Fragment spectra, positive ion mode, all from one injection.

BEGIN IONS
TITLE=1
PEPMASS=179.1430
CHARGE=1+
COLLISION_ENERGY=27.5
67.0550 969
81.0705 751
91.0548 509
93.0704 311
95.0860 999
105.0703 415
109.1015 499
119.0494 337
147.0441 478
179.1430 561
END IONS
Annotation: The ion is C12H19O+.
Peak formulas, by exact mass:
- 179.1430 = C12H19O+ (precursor)
- 109.1015 = C8H13+ (loss of C4H6O)
- 105.0703 = C8H9+ (loss of C4H10O)
- 95.0860 = C7H11+ (loss of C5H8O)
- 93.0704 = C7H9+ (loss of C5H10O)
- 91.0548 = C7H7+ (loss of C5H12O)
- 81.0705 = C6H9+ (loss of C6H10O)
- 67.0550 = C5H7+

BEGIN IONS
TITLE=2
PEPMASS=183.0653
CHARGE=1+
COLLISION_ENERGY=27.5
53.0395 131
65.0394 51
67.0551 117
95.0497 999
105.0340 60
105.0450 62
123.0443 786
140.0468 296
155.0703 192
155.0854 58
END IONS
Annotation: C9H10O4, seen as [M+H]+. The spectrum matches Syringaldehyde, COc1cc(C=O)cc(OC)c1O (MSI level 2).
Peak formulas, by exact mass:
- 155.0703 = C8H11O3+ (loss of CO)
- 140.0468 = C7H8O3+•
- 123.0443 = C7H7O2+ (loss of C2H4O2)
- 95.0497 = C6H7O+ (loss of C3H4O3)
- 67.0551 = C5H7+
- 65.0394 = C5H5+
- 53.0395 = C4H5+

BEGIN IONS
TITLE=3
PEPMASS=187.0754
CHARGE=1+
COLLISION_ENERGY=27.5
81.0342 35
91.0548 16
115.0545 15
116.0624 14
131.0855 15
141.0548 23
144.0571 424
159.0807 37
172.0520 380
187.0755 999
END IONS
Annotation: The ion is C12H11O2+.
Peak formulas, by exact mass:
- 187.0755 = C12H11O2+ (precursor)
- 172.0520 = C11H8O2+•
- 159.0807 = C11H11O+ (loss of CO)
- 144.0571 = C10H8O+•
- 81.0342 = C5H5O+

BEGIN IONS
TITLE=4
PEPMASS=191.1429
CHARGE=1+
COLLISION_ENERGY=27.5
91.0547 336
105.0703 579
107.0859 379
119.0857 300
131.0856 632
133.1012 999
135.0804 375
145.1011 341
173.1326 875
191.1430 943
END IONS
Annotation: The ion is C13H19O+.
Possible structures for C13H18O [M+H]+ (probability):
- 4-(2,6,6-trimethylcyclohex-2-en-1-ylidene)but-3-en-2-one, CC(=O)C=C=C1C(C)=CCCC1(C)C (25%)
- 4-(6,6-dimethyl-2-bicyclo[3.1.1]hept-2-enyl)but-3-en-2-one, CC(=O)C=CC1=CCC2CC1C2(C)C (7%)
- 6,10-dimethylundeca-3,5,7,9-tetraen-2-one, CC(=O)C=CC=C(C)C=CC=C(C)C (4%)
- CC(=O)C=CC1=C(C)CC2C1C2(C)C (4%)
- something else (60%)
Peak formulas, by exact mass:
- 191.1430 = C13H19O+ (precursor)
- 173.1326 = C13H17+ (loss of H2O)
- 145.1011 = C11H13+ (loss of C2H6O)
- 135.0804 = C9H11O+ (loss of C4H8)
- 133.1012 = C10H13+ (loss of C3H6O)
- 131.0856 = C10H11+ (loss of C3H8O)
- 119.0857 = C9H11+ (loss of C4H8O)
- 107.0859 = C8H11+ (loss of C5H8O)
- 105.0703 = C8H9+ (loss of C5H10O)
- 91.0547 = C7H7+

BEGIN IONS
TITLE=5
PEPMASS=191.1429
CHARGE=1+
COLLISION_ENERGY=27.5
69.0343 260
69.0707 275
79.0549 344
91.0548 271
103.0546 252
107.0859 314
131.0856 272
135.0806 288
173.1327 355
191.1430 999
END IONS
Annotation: The ion is C13H19O+.
Peak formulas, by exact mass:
- 191.1430 = C13H19O+ (precursor)
- 173.1327 = C13H17+ (loss of H2O)
- 135.0806 = C9H11O+ (loss of C4H8)
- 131.0856 = C10H11+ (loss of C3H8O)
- 107.0859 = C8H11+ (loss of C5H8O)
- 103.0546 = C8H7+ (loss of C5H12O)
- 91.0548 = C7H7+
- 79.0549 = C6H7+
- 69.0707 = C5H9+
- 69.0343 = C4H5O+

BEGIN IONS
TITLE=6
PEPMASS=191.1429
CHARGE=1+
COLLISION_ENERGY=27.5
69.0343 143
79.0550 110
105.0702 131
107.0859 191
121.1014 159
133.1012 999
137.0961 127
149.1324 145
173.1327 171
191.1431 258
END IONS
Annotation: The ion is C13H19O+.
Peak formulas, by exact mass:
- 191.1431 = C13H19O+ (precursor)
- 173.1327 = C13H17+ (loss of H2O)
- 149.1324 = C11H17+ (loss of C2H2O)
- 137.0961 = C9H13O+ (loss of C4H6)
- 133.1012 = C10H13+ (loss of C3H6O)
- 121.1014 = C9H13+ (loss of C4H6O)
- 107.0859 = C8H11+ (loss of C5H8O)
- 105.0702 = C8H9+ (loss of C5H10O)
- 79.0550 = C6H7+
- 69.0343 = C4H5O+

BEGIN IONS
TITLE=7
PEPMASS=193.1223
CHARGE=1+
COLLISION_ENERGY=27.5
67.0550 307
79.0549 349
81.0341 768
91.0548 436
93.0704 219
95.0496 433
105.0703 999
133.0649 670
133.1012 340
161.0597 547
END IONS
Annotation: The ion is C12H17O2+.
Peak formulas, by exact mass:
- 133.1012 = C10H13+ (loss of C2H4O2)
- 133.0649 = C9H9O+ (loss of C3H8O)
- 105.0703 = C8H9+ (loss of C4H8O2)
- 95.0496 = C6H7O+ (loss of C6H10O)
- 93.0704 = C7H9+
- 91.0548 = C7H7+
- 81.0341 = C5H5O+
- 79.0549 = C6H7+
- 67.0550 = C5H7+

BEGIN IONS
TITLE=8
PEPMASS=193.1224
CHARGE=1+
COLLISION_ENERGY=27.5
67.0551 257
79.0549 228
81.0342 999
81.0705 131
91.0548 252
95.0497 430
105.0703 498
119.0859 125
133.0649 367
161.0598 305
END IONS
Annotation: The ion is C12H17O2+.
Peak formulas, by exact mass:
- 133.0649 = C9H9O+ (loss of C3H8O)
- 119.0859 = C9H11+ (loss of C3H6O2)
- 105.0703 = C8H9+ (loss of C4H8O2)
- 95.0497 = C6H7O+ (loss of C6H10O)
- 91.0548 = C7H7+
- 81.0705 = C6H9+
- 81.0342 = C5H5O+
- 79.0549 = C6H7+
- 67.0551 = C5H7+

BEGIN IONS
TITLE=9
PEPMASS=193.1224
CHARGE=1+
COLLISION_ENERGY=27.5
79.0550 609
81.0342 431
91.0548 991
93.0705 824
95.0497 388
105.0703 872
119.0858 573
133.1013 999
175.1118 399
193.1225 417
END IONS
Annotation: The ion is C12H17O2+.
Peak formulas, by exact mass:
- 193.1225 = C12H17O2+ (precursor)
- 175.1118 = C12H15O+ (loss of H2O)
- 133.1013 = C10H13+ (loss of C2H4O2)
- 119.0858 = C9H11+ (loss of C3H6O2)
- 105.0703 = C8H9+ (loss of C4H8O2)
- 95.0497 = C6H7O+ (loss of C6H10O)
- 93.0705 = C7H9+
- 91.0548 = C7H7+
- 81.0342 = C5H5O+
- 79.0550 = C6H7+

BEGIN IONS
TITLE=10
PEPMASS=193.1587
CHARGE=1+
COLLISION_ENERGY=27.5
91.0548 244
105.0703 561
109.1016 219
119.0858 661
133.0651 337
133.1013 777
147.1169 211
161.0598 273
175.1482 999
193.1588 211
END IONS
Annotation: The ion is C13H21O+.
Peak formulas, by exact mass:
- 193.1588 = C13H21O+ (precursor)
- 175.1482 = C13H19+ (loss of H2O)
- 147.1169 = C11H15+ (loss of C2H6O)
- 133.1013 = C10H13+ (loss of C3H8O)
- 119.0858 = C9H11+ (loss of C4H10O)
- 109.1016 = C8H13+ (loss of C5H8O)
- 105.0703 = C8H9+ (loss of C5H12O)
- 91.0548 = C7H7+

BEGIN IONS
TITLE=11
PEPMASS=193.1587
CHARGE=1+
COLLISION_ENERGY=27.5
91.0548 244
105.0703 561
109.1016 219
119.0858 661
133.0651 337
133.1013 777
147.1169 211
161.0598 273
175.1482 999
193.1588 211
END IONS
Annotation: The ion is C13H21O+.
Peak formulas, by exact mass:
- 193.1588 = C13H21O+ (precursor)
- 175.1482 = C13H19+ (loss of H2O)
- 147.1169 = C11H15+ (loss of C2H6O)
- 133.1013 = C10H13+ (loss of C3H8O)
- 119.0858 = C9H11+ (loss of C4H10O)
- 109.1016 = C8H13+ (loss of C5H8O)
- 105.0703 = C8H9+ (loss of C5H12O)
- 91.0548 = C7H7+

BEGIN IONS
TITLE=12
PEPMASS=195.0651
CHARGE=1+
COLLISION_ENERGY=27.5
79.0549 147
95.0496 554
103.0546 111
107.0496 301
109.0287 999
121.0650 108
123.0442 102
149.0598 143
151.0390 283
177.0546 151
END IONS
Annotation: The ion is C10H11O4+.
Peak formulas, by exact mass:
- 177.0546 = C10H9O3+ (loss of H2O)
- 151.0390 = C8H7O3+ (loss of C2H4O)
- 149.0598 = C9H9O2+ (loss of CH2O2)
- 123.0442 = C7H7O2+ (loss of C3H4O2)
- 121.0650 = C8H9O+ (loss of C2H2O3)
- 109.0287 = C6H5O2+ (loss of C4H6O2)
- 107.0496 = C7H7O+ (loss of C3H4O3)
- 103.0546 = C8H7+ (loss of C2H4O4)
- 95.0496 = C6H7O+
- 79.0549 = C6H7+

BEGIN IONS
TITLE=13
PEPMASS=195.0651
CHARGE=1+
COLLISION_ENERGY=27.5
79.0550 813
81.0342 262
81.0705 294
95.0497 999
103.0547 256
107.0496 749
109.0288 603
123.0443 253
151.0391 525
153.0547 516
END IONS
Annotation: The ion is C10H11O4+.
Peak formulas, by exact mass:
- 153.0547 = C8H9O3+ (loss of C2H2O)
- 151.0391 = C8H7O3+ (loss of C2H4O)
- 123.0443 = C7H7O2+ (loss of C3H4O2)
- 109.0288 = C6H5O2+ (loss of C4H6O2)
- 107.0496 = C7H7O+ (loss of C3H4O3)
- 103.0547 = C8H7+ (loss of C2H4O4)
- 95.0497 = C6H7O+
- 81.0705 = C6H9+
- 81.0342 = C5H5O+
- 79.0550 = C6H7+

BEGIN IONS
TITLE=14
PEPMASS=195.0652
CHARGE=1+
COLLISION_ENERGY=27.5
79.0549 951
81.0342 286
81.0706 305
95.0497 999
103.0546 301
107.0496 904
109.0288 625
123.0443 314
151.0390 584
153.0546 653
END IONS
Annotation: The ion is C10H11O4+.
Peak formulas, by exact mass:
- 153.0546 = C8H9O3+ (loss of C2H2O)
- 151.0390 = C8H7O3+ (loss of C2H4O)
- 123.0443 = C7H7O2+ (loss of C3H4O2)
- 109.0288 = C6H5O2+ (loss of C4H6O2)
- 107.0496 = C7H7O+ (loss of C3H4O3)
- 103.0546 = C8H7+ (loss of C2H4O4)
- 95.0497 = C6H7O+
- 81.0706 = C6H9+
- 81.0342 = C5H5O+
- 79.0549 = C6H7+

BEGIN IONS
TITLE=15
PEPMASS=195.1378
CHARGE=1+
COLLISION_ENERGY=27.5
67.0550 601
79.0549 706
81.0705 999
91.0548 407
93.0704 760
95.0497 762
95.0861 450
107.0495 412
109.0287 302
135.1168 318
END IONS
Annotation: The ion is C12H19O2+.
Peak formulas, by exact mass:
- 135.1168 = C10H15+ (loss of C2H4O2)
- 109.0287 = C6H5O2+ (loss of C6H14)
- 107.0495 = C7H7O+ (loss of C5H12O)
- 95.0861 = C7H11+
- 95.0497 = C6H7O+
- 93.0704 = C7H9+
- 91.0548 = C7H7+
- 81.0705 = C6H9+
- 79.0549 = C6H7+
- 67.0550 = C5H7+

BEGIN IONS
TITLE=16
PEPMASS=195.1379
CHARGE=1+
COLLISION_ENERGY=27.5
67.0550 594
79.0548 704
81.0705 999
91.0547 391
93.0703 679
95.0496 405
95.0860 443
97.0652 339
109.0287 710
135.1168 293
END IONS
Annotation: The ion is C12H19O2+.
Peak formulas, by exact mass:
- 135.1168 = C10H15+ (loss of C2H4O2)
- 109.0287 = C6H5O2+ (loss of C6H14)
- 97.0652 = C6H9O+ (loss of C6H10O)
- 95.0860 = C7H11+
- 95.0496 = C6H7O+
- 93.0703 = C7H9+
- 91.0547 = C7H7+
- 81.0705 = C6H9+
- 79.0548 = C6H7+
- 67.0550 = C5H7+

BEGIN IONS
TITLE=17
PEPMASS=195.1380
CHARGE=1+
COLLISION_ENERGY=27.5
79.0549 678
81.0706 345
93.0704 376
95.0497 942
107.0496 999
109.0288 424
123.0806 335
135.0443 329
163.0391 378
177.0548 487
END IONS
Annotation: The ion is C12H19O2+.
Peak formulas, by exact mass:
- 123.0806 = C8H11O+ (loss of C4H8O)
- 109.0288 = C6H5O2+ (loss of C6H14)
- 107.0496 = C7H7O+ (loss of C5H12O)
- 95.0497 = C6H7O+
- 93.0704 = C7H9+
- 81.0706 = C6H9+
- 79.0549 = C6H7+

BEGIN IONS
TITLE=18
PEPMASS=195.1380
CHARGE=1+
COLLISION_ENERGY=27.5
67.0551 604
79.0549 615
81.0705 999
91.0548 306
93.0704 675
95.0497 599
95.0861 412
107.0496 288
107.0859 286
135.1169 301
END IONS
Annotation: The ion is C12H19O2+.
Peak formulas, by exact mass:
- 135.1169 = C10H15+ (loss of C2H4O2)
- 107.0859 = C8H11+ (loss of C4H8O2)
- 107.0496 = C7H7O+ (loss of C5H12O)
- 95.0861 = C7H11+
- 95.0497 = C6H7O+
- 93.0704 = C7H9+
- 91.0548 = C7H7+
- 81.0705 = C6H9+
- 79.0549 = C6H7+
- 67.0551 = C5H7+

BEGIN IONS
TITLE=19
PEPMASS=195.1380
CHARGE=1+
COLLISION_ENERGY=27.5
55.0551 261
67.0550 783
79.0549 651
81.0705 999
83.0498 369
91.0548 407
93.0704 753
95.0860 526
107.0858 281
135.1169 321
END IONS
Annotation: The ion is C12H19O2+.
Peak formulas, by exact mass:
- 135.1169 = C10H15+ (loss of C2H4O2)
- 107.0858 = C8H11+ (loss of C4H8O2)
- 95.0860 = C7H11+
- 93.0704 = C7H9+
- 91.0548 = C7H7+
- 83.0498 = C5H7O+
- 81.0705 = C6H9+
- 79.0549 = C6H7+
- 67.0550 = C5H7+
- 55.0551 = C4H7+

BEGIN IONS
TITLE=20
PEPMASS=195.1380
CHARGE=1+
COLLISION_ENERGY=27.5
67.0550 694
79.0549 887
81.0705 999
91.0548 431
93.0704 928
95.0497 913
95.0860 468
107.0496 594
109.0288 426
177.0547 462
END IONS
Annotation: The ion is C12H19O2+.
Peak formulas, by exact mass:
- 109.0288 = C6H5O2+ (loss of C6H14)
- 107.0496 = C7H7O+ (loss of C5H12O)
- 95.0860 = C7H11+
- 95.0497 = C6H7O+
- 93.0704 = C7H9+
- 91.0548 = C7H7+
- 81.0705 = C6H9+
- 79.0549 = C6H7+
- 67.0550 = C5H7+

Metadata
Species named by the depositors: Lonicera japonica
Instrument: Q Exactive
Project: Reference metabolome of Lonicera japonica, several tissues, redundant spectra removed
